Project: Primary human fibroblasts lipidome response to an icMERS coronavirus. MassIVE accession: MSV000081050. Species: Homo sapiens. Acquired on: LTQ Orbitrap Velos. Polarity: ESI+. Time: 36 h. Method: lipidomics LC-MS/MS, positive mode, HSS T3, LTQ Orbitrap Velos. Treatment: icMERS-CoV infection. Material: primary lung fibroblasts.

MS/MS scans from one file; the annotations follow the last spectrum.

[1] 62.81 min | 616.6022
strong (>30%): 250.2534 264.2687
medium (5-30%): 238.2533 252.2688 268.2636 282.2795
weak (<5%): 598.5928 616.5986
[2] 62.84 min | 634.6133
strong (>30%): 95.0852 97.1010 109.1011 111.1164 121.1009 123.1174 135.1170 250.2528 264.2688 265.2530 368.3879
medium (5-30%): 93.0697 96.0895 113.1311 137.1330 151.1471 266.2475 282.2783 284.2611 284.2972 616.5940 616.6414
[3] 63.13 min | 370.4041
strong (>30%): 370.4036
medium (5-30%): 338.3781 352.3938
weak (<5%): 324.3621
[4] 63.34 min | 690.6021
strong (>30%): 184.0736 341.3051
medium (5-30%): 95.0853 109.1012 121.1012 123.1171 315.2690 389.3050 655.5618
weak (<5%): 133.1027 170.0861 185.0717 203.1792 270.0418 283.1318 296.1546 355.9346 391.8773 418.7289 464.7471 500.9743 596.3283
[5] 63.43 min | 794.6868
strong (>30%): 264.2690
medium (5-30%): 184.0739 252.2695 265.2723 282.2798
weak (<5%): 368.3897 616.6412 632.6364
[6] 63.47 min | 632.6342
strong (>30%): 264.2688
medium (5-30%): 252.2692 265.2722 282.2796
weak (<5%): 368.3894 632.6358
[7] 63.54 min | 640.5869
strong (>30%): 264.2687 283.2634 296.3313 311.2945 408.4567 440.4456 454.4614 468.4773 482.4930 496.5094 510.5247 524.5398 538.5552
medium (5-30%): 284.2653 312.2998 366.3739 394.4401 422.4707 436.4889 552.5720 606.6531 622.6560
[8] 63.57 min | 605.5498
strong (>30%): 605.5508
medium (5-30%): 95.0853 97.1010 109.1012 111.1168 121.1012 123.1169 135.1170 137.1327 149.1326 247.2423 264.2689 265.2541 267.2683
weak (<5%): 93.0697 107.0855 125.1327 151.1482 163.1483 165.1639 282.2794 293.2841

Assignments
1 (616.6022): ceramide; Cer 41:2;O2; C41H79NO3; [M+H-H2O]+.
Assigned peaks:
  616.5986 precursor
  282.2795 C18H36NO+
  268.2636 C17H34NO+
  264.2687 C18H34N+
  252.2688 C17H34N+
  250.2534 C17H32N+
  238.2533 C16H32N+
2 (634.6133): ceramide; Cer 41:2;O2; C41H79NO3; [M+H]+.
Assigned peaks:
  368.3879 C24H50NO+
  282.2783 C18H36NO+
  266.2475 C17H32NO+
  265.2530 C18H33O+
  264.2688 C18H34N+
  250.2528 C17H32N+
  151.1471 C11H19+
  137.1330 C10H17+
  135.1170 C10H15+
  123.1174 C9H15+
  121.1009 C9H13+
  111.1164 C8H15+
  109.1011 C8H13+
  97.1010 C7H13+
  95.0852 C7H11+
  93.0697 C7H9+
3 (370.4041): Ion formula C24H52NO+; adduct and structure open.
Assigned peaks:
  370.4036 precursor
  352.3938 C24H50N+ (H2O lost)
  338.3781 C23H48N+ (CH4O lost)
4 (690.6021): Lipid: DG 18:0_22:4 (C43H76O5, [M+NH4]+).
Assigned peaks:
  389.3050 C25H41O3+
  341.3051 C21H41O3+
  315.2690 C22H35O+
  203.1792 C15H23+
  123.1171 C9H15+
  121.1012 C9H13+
  109.1012 C8H13+
  95.0853 C7H11+
5 (794.6868): C48H92NO7+; most likely C48H93NO8 as [M+H-H2O]+. No structure assigned. Likely class: Sphingolipids.
Assigned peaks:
  616.6412 C42H82NO+
  282.2798 C18H36NO+
  264.2690 C18H34N+
  252.2695 C17H34N+
6 (632.6342): [M+H-H2O]+ of Cer 18:1;O2/24:0, C42H83NO3 (rule-based lipid annotation).
Assigned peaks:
  632.6358 precursor
  282.2796 C18H36NO+
  264.2688 C18H34N+
  252.2692 C17H34N+
7 (640.5869): Ion formula C39H78NO5+; adduct and structure open.
Assigned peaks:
  552.5720 C36H74NO2+ (C3H4O3 lost)
  538.5552 C35H72NO2+
  524.5398 C34H70NO2+
  510.5247 C33H68NO2+
  496.5094 C32H66NO2+
  482.4930 C31H64NO2+
  468.4773 C30H62NO2+
  454.4614 C29H60NO2+
  440.4456 C28H58NO2+
  436.4889 C30H62N+
  422.4707 C29H60N+
  408.4567 C28H58N+
  394.4401 C27H56N+
  366.3739 C24H48NO+
  311.2945 C20H39O2+
  296.3313 C20H42N+
  283.2634 C18H35O2+
  264.2687 C18H34N+
8 (605.5498): C39H73O4+; most likely C39H74O5 as [M+H-H2O]+. No structure assigned. Likely class: Glycerolipids.
Assigned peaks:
  605.5508 precursor
  293.2841 C20H37O+
  267.2683 C18H35O+
  247.2423 C18H31+
  165.1639 C12H21+
  163.1483 C12H19+
  151.1482 C11H19+
  149.1326 C11H17+
  137.1327 C10H17+
  135.1170 C10H15+
  125.1327 C9H17+
  123.1169 C9H15+
  121.1012 C9H13+
  111.1168 C8H15+
  109.1012 C8H13+
  107.0855 C8H11+
  97.1010 C7H13+
  95.0853 C7H11+
  93.0697 C7H9+
